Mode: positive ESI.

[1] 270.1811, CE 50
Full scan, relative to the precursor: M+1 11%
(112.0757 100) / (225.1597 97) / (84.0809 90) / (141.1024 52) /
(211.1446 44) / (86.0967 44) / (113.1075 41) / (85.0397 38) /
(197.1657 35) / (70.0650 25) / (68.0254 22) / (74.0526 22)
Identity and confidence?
Composition C13H24N3O3+; not identified further. Likely class: Carboxylic acids and derivatives. RT = 692 s.
Peak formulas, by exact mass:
225.1597 C12H21N2O2+ (CH3NO lost)
211.1446 C11H19N2O2+ (C2H5NO lost)
141.1024 C7H13N2O+
113.1075 C6H13N2+
112.0757 C6H10NO+
86.0967 C5H12N+
85.0397 C3H5N2O+
84.0809 C5H10N+
70.0650 C4H8N+

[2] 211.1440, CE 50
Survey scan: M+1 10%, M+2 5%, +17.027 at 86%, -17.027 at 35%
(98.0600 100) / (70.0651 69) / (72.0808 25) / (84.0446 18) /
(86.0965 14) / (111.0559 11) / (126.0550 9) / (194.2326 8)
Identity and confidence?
Composition C11H19N2O2+; not identified further. Likely class: Carboxylic acids and derivatives. RT = 692 s.
Peak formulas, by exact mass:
126.0550 C6H8NO2+ (C5H11N lost)
111.0559 C5H7N2O+
98.0600 C5H8NO+
86.0965 C5H12N+
84.0446 C4H6NO+
72.0808 C4H10N+
70.0651 C4H8N+

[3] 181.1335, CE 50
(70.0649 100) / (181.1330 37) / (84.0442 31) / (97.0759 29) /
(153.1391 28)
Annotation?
Composition C10H17N2O+; not identified further. RT = 692 s.
Peak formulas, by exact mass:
181.1330 C10H17N2O+ (precursor)
153.1391 C9H17N2+ (CO lost)
97.0759 C5H9N2+ (C5H8O lost)
84.0442 C4H6NO+ (C6H11N lost)
70.0649 C4H8N+

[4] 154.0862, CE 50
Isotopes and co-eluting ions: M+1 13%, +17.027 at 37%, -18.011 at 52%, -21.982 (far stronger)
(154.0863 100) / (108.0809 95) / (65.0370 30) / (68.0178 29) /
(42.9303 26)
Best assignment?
Composition C8H12NO2+; not identified further. RT = 692 s.
Peak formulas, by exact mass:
154.0863 C8H12NO2+ (precursor)
108.0809 C7H10N+ (CH2O2 lost)

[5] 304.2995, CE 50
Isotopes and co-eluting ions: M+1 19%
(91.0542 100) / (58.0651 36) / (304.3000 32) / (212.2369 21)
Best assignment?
[M]+ of C21H38N: Benzododecinium, CCCCCCCCCCCC[N+](C)(C)Cc1ccccc1, or an isomer much like it. Likely class: Benzene and substituted derivatives. RT = 692 s.
Peak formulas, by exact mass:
304.3000 C21H38N+ (precursor)
212.2369 C14H30N+ (C7H8 lost)
91.0542 C7H7+
58.0651 C3H8N+
Candidates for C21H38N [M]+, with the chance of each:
97% Benzododecinium, CCCCCCCCCCCC[N+](C)(C)Cc1ccccc1
3% something else

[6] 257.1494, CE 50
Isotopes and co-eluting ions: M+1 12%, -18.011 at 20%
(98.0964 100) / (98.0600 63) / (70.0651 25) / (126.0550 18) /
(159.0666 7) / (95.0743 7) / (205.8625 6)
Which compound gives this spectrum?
C12H21N2O4+; most likely C12H20N2O4 as [M+H]+. No structure assigned. Likely class: Carboxylic acids and derivatives. RT = 693 s.
Peak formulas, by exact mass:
126.0550 C6H8NO2+
98.0964 C6H12N+
98.0600 C5H8NO+
70.0651 C4H8N+
Candidates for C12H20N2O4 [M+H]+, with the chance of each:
10% CCC(C)C(NC(=O)CN1CCCC1=O)C(=O)O
6% CC(C)CC(NC(=O)C1CCCN1C=O)C(=O)O (in silico)
5% CCC(C)C(NC(=O)C1CCCN1C=O)C(=O)O (in silico)
3% CC(C)CC(NC(=O)CN1CCCC1=O)C(=O)O
76% something else

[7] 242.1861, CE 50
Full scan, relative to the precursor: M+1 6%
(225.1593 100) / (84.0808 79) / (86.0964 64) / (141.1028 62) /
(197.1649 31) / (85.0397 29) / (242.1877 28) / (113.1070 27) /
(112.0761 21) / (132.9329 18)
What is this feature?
C12H24N3O2+; most likely C12H23N3O2 as [M+H]+. No structure assigned. RT = 693 s.
Peak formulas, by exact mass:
242.1877 C12H24N3O2+ (precursor)
225.1593 C12H21N2O2+ (NH3 lost)
197.1649 C11H21N2O+ (CH3NO lost)
141.1028 C7H13N2O+
113.1070 C6H13N2+
112.0761 C6H10NO+
86.0964 C5H12N+
85.0397 C3H5N2O+
84.0808 C5H10N+
Candidates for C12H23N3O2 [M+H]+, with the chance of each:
34% 3-(4-aminobutyl)-6-(2-methylpropyl)piperazine-2,5-dione, CC(C)CC1NC(=O)C(CCCCN)NC1=O
12% 3-(4-aminobutyl)-6-[(2S)-butan-2-yl]piperazine-2,5-dione, CCC(C)C1NC(=O)C(CCCCN)NC1=O (in silico)
54% something else

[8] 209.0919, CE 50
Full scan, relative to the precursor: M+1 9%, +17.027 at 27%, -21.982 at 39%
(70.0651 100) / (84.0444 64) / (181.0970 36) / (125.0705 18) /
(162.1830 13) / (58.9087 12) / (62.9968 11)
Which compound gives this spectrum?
Composition C10H13N2O3+; not identified further. Likely class: Carboxylic acids and derivatives. RT = 693 s.
Peak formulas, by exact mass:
181.0970 C9H13N2O2+ (CO lost)
125.0705 C6H9N2O+ (C4H4O2 lost)
84.0444 C4H6NO+
70.0651 C4H8N+
Candidates, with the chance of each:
21% 1,7-diazatricyclo[7.3.0.03,7]dodecane-2,6,8-trione, O=C1C2CCC(=O)N2C(=O)C2CCCN12 as [M+H]+
10% Cyclo(Pro-Glu), O=C(O)CCC1NC(=O)C2CCCN2C1=O as [M+H-H2O]+
6% PyroGlu-Pro, O=C1CCC(C(=O)N2CCCC2C(=O)O)N1 as [M+H-H2O]+
63% something else

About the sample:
Acquired on: Thermo Orbitrap Exploris 240
Sample: run type: blank; material: Bacterial cells
Data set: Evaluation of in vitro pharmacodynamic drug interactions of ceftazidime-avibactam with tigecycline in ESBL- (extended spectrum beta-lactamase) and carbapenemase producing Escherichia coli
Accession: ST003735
